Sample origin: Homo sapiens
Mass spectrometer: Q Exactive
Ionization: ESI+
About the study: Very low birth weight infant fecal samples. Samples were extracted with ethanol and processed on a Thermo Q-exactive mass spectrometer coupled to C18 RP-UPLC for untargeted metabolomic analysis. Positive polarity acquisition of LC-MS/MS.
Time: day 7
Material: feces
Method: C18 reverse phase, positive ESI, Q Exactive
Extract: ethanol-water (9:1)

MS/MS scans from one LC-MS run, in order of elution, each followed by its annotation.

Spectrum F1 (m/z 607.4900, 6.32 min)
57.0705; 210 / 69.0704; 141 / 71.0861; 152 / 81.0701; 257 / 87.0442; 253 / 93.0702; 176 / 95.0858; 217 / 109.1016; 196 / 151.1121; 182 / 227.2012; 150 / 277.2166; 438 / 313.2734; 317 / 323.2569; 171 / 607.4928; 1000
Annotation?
Best ion formula, uncertain: C37H67O6+.
Peak assignments: m/z 57.0705 C4H9+ | m/z 69.0704 C5H9+ | m/z 71.0861 C5H11+ | m/z 81.0701 C6H9+ | m/z 87.0442 C4H7O2+ | m/z 93.0702 C7H9+ | m/z 95.0858 C7H11+ | m/z 109.1016 C8H13+ | m/z 151.1121 C10H15O+ | m/z 227.2012 C14H27O2+ | m/z 277.2166 C18H29O2+ | m/z 313.2734 C19H37O3+ | m/z 323.2569 C20H35O3+ | m/z 607.4928 C37H67O6+ (precursor)

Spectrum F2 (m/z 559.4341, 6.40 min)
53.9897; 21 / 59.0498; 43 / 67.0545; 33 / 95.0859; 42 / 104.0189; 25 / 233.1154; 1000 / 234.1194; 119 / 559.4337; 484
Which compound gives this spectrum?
No annotation.

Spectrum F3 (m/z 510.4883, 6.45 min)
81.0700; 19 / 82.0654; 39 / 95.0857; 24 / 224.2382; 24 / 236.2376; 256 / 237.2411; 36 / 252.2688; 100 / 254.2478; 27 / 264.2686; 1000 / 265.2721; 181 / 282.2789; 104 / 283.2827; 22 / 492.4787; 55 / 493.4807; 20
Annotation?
Cer 18:1;O2/14:0, C32H63NO3, [M+H]+; ceramide by its class-specific fragments.
Peak assignments: m/z 236.2376 C16H30N+ | m/z 252.2688 C17H34N+ | m/z 264.2686 C18H34N+ | m/z 282.2789 C18H36NO+ | m/z 492.4787 C32H62NO2+ (loss of H2O)

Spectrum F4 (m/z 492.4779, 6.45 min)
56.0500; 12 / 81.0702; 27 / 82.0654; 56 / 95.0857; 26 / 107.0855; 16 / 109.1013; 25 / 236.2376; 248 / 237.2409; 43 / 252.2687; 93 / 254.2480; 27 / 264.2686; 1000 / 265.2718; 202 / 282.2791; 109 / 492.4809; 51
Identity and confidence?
Cer 18:1;O2/14:0, C32H63NO3, [M+H-H2O]+; ceramide by its class-specific fragments.
Peak assignments: m/z 82.0654 C5H8N+ | m/z 236.2376 C16H30N+ | m/z 252.2687 C17H34N+ | m/z 264.2686 C18H34N+ | m/z 282.2791 C18H36NO+ | m/z 492.4809 C32H62NO2+ (precursor)

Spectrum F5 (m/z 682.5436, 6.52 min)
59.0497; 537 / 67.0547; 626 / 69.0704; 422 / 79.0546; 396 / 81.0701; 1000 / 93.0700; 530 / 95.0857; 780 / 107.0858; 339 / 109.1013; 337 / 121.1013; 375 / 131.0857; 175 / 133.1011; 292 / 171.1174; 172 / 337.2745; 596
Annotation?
Likely formula C43H68O5 ([M+NH4]+, ion C43H72NO5+). Class: Glycerolipids. (p = 0.96).
Peak assignments: m/z 59.0497 C3H7O+ | m/z 67.0547 C5H7+ | m/z 69.0704 C5H9+ | m/z 79.0546 C6H7+ | m/z 81.0701 C6H9+ | m/z 93.0700 C7H9+ | m/z 95.0857 C7H11+ | m/z 107.0858 C8H11+ | m/z 109.1013 C8H13+ | m/z 121.1013 C9H13+ | m/z 131.0857 C10H11+ | m/z 133.1011 C10H13+ | m/z 171.1174 C13H15+ | m/z 337.2745 C21H37O3+

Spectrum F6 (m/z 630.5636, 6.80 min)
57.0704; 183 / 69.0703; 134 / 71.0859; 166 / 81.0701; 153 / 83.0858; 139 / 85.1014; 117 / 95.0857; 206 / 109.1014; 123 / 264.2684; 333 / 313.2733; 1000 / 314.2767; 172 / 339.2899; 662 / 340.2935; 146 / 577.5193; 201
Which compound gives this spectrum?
Ion formula C37H76NO6+; adduct and structure open. Class: Glycerolipids. (p = 0.95).
Peak assignments: m/z 57.0704 C4H9+ | m/z 69.0703 C5H9+ | m/z 71.0859 C5H11+ | m/z 81.0701 C6H9+ | m/z 83.0858 C6H11+ | m/z 85.1014 C6H13+ | m/z 95.0857 C7H11+ | m/z 109.1014 C8H13+ | m/z 264.2684 C18H34N+ | m/z 313.2733 C19H37O3+ | m/z 339.2899 C21H39O3+ | m/z 577.5193 C37H69O4+ (loss of 2 H2O + NH3)

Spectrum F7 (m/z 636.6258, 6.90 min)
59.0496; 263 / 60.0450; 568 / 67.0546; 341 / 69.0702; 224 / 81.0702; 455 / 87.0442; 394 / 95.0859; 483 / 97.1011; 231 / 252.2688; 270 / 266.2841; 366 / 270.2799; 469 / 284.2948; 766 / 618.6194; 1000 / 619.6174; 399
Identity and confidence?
Lipid Cer 41:1;O2 (C41H81NO3, [M+H]+); chains and positions are not fixed. (p = 0.94).
Peak assignments: m/z 59.0496 C3H7O+ | m/z 60.0450 C2H6NO+ | m/z 67.0546 C5H7+ | m/z 69.0702 C5H9+ | m/z 81.0702 C6H9+ | m/z 87.0442 C4H7O2+ | m/z 95.0859 C7H11+ | m/z 97.1011 C7H13+ | m/z 252.2688 C17H34N+ | m/z 266.2841 C18H36N+ | m/z 270.2799 C17H36NO+ | m/z 284.2948 C18H38NO+ | m/z 618.6194 C41H80NO2+ (loss of H2O)

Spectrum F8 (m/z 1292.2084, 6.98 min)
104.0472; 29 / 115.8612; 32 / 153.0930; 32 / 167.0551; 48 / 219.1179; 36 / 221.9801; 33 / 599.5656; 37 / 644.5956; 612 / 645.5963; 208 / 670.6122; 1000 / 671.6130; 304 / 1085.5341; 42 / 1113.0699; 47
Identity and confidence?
Unknown.

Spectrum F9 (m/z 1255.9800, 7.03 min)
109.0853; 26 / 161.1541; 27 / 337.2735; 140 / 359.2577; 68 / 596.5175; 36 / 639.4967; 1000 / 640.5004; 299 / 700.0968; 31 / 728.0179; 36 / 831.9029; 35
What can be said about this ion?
No annotation.

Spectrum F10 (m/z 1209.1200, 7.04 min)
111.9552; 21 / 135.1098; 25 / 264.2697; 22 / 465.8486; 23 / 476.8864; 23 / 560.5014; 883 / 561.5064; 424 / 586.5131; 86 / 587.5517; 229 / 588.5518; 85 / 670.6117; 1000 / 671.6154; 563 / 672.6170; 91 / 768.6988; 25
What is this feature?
Not annotated.

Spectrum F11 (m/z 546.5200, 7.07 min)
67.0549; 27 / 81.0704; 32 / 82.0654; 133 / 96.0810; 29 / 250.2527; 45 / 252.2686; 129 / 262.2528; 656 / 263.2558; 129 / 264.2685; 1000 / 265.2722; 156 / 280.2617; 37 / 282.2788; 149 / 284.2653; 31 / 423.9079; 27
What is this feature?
Likely formula C36H69NO3 ([M+H-H2O]+, ion C36H68NO2+). Class: Sphingolipids. (p = 0.99).
Peak assignments: m/z 82.0654 C5H8N+ | m/z 250.2527 C17H32N+ | m/z 252.2686 C17H34N+ | m/z 262.2528 C18H32N+ | m/z 264.2685 C18H34N+ | m/z 282.2788 C18H36NO+

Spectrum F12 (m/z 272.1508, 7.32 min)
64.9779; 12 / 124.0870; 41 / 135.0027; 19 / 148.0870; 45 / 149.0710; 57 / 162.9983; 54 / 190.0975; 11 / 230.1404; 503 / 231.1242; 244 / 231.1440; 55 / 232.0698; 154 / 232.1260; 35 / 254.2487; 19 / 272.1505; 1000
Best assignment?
Unassigned.

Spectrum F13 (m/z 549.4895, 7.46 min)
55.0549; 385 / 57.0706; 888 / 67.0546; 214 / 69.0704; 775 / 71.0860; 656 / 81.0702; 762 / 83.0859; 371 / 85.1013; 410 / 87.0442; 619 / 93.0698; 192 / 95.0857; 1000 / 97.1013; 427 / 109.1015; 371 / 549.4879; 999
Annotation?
Likely formula C35H66O5 ([M+H-H2O]+, ion C35H65O4+). Class: Glycerolipids. (p = 0.93).
Peak assignments: m/z 55.0549 C4H7+ | m/z 57.0706 C4H9+ | m/z 67.0546 C5H7+ | m/z 69.0704 C5H9+ | m/z 71.0860 C5H11+ | m/z 81.0702 C6H9+ | m/z 83.0859 C6H11+ | m/z 85.1013 C6H13+ | m/z 87.0442 C4H7O2+ | m/z 93.0698 C7H9+ | m/z 95.0857 C7H11+ | m/z 97.1013 C7H13+ | m/z 109.1015 C8H13+ | m/z 549.4879 C35H65O4+ (precursor)

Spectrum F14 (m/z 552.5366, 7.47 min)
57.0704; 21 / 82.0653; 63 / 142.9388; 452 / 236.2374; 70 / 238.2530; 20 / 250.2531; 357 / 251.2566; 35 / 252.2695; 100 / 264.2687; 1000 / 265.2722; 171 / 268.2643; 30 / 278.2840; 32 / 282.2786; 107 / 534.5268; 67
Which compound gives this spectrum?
Fragments are those of a ceramide. Mass fits Cer 35:1;O2, C35H69NO3, as [M+H]+.
Peak assignments: m/z 82.0653 C5H8N+ | m/z 236.2374 C16H30N+ | m/z 250.2531 C17H32N+ | m/z 252.2695 C17H34N+ | m/z 264.2687 C18H34N+ | m/z 282.2786 C18H36NO+ | m/z 534.5268 C35H68NO2+ (loss of H2O)

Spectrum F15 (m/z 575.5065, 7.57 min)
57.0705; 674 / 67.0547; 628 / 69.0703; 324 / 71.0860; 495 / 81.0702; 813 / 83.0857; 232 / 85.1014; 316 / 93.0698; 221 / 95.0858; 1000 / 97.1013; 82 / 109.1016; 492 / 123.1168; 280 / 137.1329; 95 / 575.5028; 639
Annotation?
Ion formula C37H67O4+; adduct and structure open. Class: Glycerolipids. (p = 1.00).
Peak assignments: m/z 57.0705 C4H9+ | m/z 67.0547 C5H7+ | m/z 69.0703 C5H9+ | m/z 71.0860 C5H11+ | m/z 81.0702 C6H9+ | m/z 83.0857 C6H11+ | m/z 85.1014 C6H13+ | m/z 93.0698 C7H9+ | m/z 95.0858 C7H11+ | m/z 97.1013 C7H13+ | m/z 109.1016 C8H13+ | m/z 123.1168 C9H15+ | m/z 137.1329 C10H17+ | m/z 575.5028 C37H67O4+ (precursor)

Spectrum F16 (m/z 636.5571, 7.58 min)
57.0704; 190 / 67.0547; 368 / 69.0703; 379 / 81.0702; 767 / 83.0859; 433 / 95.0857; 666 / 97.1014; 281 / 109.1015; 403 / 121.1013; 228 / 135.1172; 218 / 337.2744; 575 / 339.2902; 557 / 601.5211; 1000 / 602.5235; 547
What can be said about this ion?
[M+NH4]+ of DG 18:1_18:2, C39H70O5 (rule-based lipid annotation). Chain lengths come from the fragments; sn-positions and double-bond positions are open.
Peak assignments: m/z 57.0704 C4H9+ | m/z 67.0547 C5H7+ | m/z 69.0703 C5H9+ | m/z 81.0702 C6H9+ | m/z 83.0859 C6H11+ | m/z 95.0857 C7H11+ | m/z 97.1014 C7H13+ | m/z 109.1015 C8H13+ | m/z 121.1013 C9H13+ | m/z 135.1172 C10H15+ | m/z 337.2744 C21H37O3+ | m/z 339.2902 C21H39O3+ | m/z 601.5211 C39H69O4+ (loss of H2O + NH3)
